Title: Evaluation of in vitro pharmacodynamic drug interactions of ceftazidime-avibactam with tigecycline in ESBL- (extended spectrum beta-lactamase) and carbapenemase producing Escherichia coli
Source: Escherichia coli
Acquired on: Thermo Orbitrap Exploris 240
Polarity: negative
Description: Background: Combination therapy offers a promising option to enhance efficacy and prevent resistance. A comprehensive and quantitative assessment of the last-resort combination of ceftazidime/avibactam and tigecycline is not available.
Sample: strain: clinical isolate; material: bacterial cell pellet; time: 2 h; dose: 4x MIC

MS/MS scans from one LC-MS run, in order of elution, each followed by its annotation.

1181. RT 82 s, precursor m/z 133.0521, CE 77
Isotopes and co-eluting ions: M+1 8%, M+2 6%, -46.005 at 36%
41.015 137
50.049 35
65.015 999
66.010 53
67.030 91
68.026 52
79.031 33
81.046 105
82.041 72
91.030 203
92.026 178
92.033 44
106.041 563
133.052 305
Composition C6H5N4-; not identified further. Estimated probability 1.00.
Peaks:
- 133.052: precursor
- 106.041: C5H4N3- loss of HCN
- 92.026: C4H2N3- loss of C2H3N
- 91.030: C5H3N2- loss of CH2N2
- 67.030: C3H3N2- loss of C3H2N2
- 65.015: C3HN2- loss of C3H4N2

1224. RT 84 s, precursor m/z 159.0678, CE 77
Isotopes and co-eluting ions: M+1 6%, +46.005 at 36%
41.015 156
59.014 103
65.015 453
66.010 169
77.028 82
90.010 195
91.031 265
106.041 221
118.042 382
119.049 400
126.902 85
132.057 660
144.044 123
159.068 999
Composition C8H7N4-; not identified further. Estimated probability 1.00.
Peaks:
- 159.068: precursor
- 144.044: C7H4N4-•
- 132.057: C7H6N3- loss of HCN
- 119.049: C6H5N3-•
- 118.042: C6H4N3- loss of C2H3N
- 106.041: C5H4N3- loss of C3H3N
- 91.031: C5H3N2- loss of C3H4N2
- 90.010: C4N3- loss of C4H7N
- 77.028: C5H3N-•
- 65.015: C3HN2- loss of C5H6N2

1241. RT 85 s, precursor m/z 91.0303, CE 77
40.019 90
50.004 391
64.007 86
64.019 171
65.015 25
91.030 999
Composition C5H3N2-; not identified further. Estimated probability 1.00.
Peaks:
- 91.030: precursor
- 65.015: C3HN2- loss of C2H2
- 64.019: C4H2N- loss of HCN
- 64.007: C3N2-•
- 50.004: C3N- loss of C2H3N

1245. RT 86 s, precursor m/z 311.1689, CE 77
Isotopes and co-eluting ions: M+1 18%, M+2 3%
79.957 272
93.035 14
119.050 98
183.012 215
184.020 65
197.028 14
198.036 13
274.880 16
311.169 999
C17H27O3S-; most likely C17H28O3S as [M-H]-. No structure assigned. Likely class: Benzene and substituted derivatives. Estimated probability 1.00.
Peaks:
- 311.169: precursor
- 197.028: C9H9O3S-
- 184.020: C8H8O3S-•
- 183.012: C8H7O3S-
- 119.050: C8H7O-
- 93.035: C6H5O-
Chance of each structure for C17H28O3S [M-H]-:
- 4-undecan-3-ylbenzenesulfonic acid, CCCCCCCCC(CC)c1ccc(S(=O)(=O)O)cc1 (0.14)
- 4-undecan-2-ylbenzenesulfonic acid, CCCCCCCCCC(C)c1ccc(S(=O)(=O)O)cc1 (0.08)
- none of these (0.78)

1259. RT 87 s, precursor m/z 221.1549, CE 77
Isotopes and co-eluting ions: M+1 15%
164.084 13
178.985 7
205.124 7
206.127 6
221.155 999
Composition C14H21O2-; not identified further. Likely class: Benzene and substituted derivatives. Possibly formed in the source. Estimated probability 1.00.
Peaks:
- 221.155: precursor
- 205.124: C13H17O2- loss of CH4
- 164.084: C10H12O2-•

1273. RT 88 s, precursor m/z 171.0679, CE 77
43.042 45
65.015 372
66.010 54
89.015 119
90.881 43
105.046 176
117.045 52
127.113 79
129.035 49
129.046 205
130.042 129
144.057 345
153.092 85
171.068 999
C9H7N4-; most likely C9H8N4 as [M-H]-. No structure assigned. Estimated probability 0.97.
Peaks:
- 171.068: precursor
- 144.057: C8H6N3- loss of HCN
- 130.042: C7H4N3- loss of C2H3N
- 129.046: C8H5N2- loss of CH2N2
- 117.045: C7H5N2- loss of C2H2N2
- 105.046: C6H5N2- loss of C3H2N2
- 65.015: C3HN2-
Chance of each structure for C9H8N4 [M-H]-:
- 2-amino-4,6-dimethylpyridine-3,5-dicarbonitrile, Cc1nc(N)c(C#N)c(C)c1C#N (0.28)
- 3,3-bis(cyanomethyl)pentanedinitrile, N#CCC(CC#N)(CC#N)CC#N (0.03)
- none of these (0.69)

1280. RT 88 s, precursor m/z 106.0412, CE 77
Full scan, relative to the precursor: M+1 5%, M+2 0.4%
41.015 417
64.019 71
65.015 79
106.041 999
C5H4N3-; most likely C5H5N3 as [M-H]-. No structure assigned. Estimated probability 0.90.
Peaks:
- 106.041: precursor
- 65.015: C3HN2- loss of C2H3N
- 64.019: C4H2N- loss of CH2N2
Chance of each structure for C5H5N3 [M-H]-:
- 5-ethynyl-1H-imidazol-2-amine, C#Cc1cnc(N)[nH]1 (0.11)
- CC(CC#N)=NC#N (in silico) (0.04)
- none of these (0.85)

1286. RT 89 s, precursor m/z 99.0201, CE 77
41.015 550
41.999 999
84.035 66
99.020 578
Composition C3H3N2O2-; not identified further. Estimated probability 1.00.
Peaks:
- 99.020: precursor
- 41.999: CNO- loss of C2H3NO
Chance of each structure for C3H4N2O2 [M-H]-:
- Hydantoin, O=C1CNC(=O)N1 (0.41)
- 3-methyldiazirine-3-carboxylic acid, CC1(C(=O)O)N=N1 (0.03)
- none of these (0.56)

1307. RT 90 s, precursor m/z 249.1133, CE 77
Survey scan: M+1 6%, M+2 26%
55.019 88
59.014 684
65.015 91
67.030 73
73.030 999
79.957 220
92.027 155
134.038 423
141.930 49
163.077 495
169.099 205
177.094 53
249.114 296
C14H17O4-; most likely C14H18O4 as [M-H]-. No structure assigned. Estimated probability 0.97.
Peaks:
- 249.114: precursor
- 163.077: C10H11O2- loss of C4H6O2
- 134.038: C8H6O2-•
- 92.027: C6H4O-•
- 73.030: C3H5O2-
- 59.014: C2H3O2-
- 55.019: C3H3O-
Chance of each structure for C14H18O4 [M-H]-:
- CCOc1ccc(C(=O)CCC(C)C(=O)O)cc1 (in silico) (0.13)
- none of these (0.87)

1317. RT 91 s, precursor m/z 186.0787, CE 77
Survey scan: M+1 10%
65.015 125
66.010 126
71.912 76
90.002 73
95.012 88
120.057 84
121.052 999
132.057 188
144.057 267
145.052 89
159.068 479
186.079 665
Composition C9H8N5-; not identified further. Estimated probability 0.99.
Peaks:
- 186.079: precursor
- 159.068: C8H7N4- loss of HCN
- 145.052: C7H5N4- loss of C2H3N
- 144.057: C8H6N3- loss of CH2N2
- 132.057: C7H6N3- loss of C2H2N2
- 121.052: C5H5N4- loss of C4H3N
- 120.057: C6H6N3- loss of C3H2N2
- 65.015: C3HN2-

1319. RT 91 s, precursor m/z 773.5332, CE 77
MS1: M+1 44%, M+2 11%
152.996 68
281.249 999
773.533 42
PG 18:1_18:1, C42H79O10P, [M-H]-; phosphatidylglycerol (or its isomer BMP) by its class-specific fragments.
Peaks:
- 773.533: precursor
- 281.249: C18H33O2-
- 152.996: C3H6O5P-

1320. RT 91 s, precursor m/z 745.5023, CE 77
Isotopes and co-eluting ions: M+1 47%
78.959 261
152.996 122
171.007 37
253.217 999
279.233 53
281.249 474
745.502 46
Head-group and chain ions give phosphatidylglycerol (or its isomer BMP): PG 16:1_18:1, C40H75O10P, [M-H]-.
Peaks:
- 745.502: precursor
- 281.249: C18H33O2-
- 279.233: C18H31O2-
- 253.217: C16H29O2-
- 152.996: C3H6O5P-
- 78.959: O3P-

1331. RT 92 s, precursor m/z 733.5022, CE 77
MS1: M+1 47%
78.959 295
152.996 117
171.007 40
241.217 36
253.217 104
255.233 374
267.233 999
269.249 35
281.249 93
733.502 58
Fragments are those of a phosphatidylglycerol (or its isomer BMP). Mass fits PG 16:0_17:1, C39H75O10P, as [M-H]-. Chain lengths come from the fragments; sn-positions and double-bond positions are open.
Peaks:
- 733.502: precursor
- 281.249: C18H33O2-
- 267.233: C17H31O2-
- 255.233: C16H31O2-
- 253.217: C16H29O2-
- 171.007: C3H8O6P-
- 152.996: C3H6O5P-
- 78.959: O3P-

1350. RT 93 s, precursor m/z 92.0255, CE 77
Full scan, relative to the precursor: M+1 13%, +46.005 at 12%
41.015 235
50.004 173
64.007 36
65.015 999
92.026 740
C4H2N3-; most likely C4H3N3 as [M-H]-. No structure assigned. Estimated probability 0.99.
Peaks:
- 92.026: precursor
- 65.015: C3HN2- loss of HCN
- 50.004: C3N- loss of CH2N2

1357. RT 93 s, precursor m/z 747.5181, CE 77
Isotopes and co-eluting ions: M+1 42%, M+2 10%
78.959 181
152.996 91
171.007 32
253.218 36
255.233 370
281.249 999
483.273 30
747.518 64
phosphatidylglycerol (or its isomer BMP); PG 16:0_18:1; C40H77O10P; [M-H]-.
Peaks:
- 747.518: precursor
- 281.249: C18H33O2-
- 255.233: C16H31O2-
- 152.996: C3H6O5P-
- 78.959: O3P-

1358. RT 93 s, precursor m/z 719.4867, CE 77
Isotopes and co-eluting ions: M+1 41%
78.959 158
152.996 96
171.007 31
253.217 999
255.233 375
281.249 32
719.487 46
Fragments are those of a phosphatidylglycerol (or its isomer BMP). Mass fits PG 16:0_16:1, C38H73O10P, as [M-H]-.
Peaks:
- 719.487: precursor
- 255.233: C16H31O2-
- 253.217: C16H29O2-
- 152.996: C3H6O5P-
- 78.959: O3P-

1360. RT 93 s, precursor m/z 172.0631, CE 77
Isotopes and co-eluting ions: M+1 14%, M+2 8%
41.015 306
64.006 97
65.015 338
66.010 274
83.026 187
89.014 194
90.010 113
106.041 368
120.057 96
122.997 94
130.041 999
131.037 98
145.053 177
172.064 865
Composition C8H6N5-; not identified further. Estimated probability 1.00.
Peaks:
- 172.064: precursor
- 145.053: C7H5N4- loss of HCN
- 130.041: C7H4N3- loss of CH2N2
- 106.041: C5H4N3- loss of C3H2N2
- 90.010: C4N3- loss of C4H6N2
- 65.015: C3HN2-

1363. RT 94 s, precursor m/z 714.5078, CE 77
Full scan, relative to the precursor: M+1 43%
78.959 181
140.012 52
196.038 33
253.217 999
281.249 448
phosphatidylethanolamine; PE 16:1_18:1; C39H74NO8P; [M-H]-.
Peaks:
- 281.249: C18H33O2-
- 253.217: C16H29O2-
- 140.012: C2H7NO4P-
- 78.959: O3P-

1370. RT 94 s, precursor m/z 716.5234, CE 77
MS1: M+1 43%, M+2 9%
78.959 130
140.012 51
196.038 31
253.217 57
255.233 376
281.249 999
Head-group and chain ions give phosphatidylethanolamine: PE 16:0_18:1, C39H76NO8P, [M-H]-.
Peaks:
- 281.249: C18H33O2-
- 255.233: C16H31O2-
- 253.217: C16H29O2-
- 140.012: C2H7NO4P-
- 78.959: O3P-

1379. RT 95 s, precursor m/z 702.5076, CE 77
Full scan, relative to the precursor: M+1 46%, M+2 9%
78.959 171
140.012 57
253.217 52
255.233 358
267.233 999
Level 3: PE 16:0_17:1 | C38H74NO8P | [M-H]-. Double-bond positions are not determined.
Peaks:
- 267.233: C17H31O2-
- 255.233: C16H31O2-
- 253.217: C16H29O2-
- 140.012: C2H7NO4P-
- 78.959: O3P-
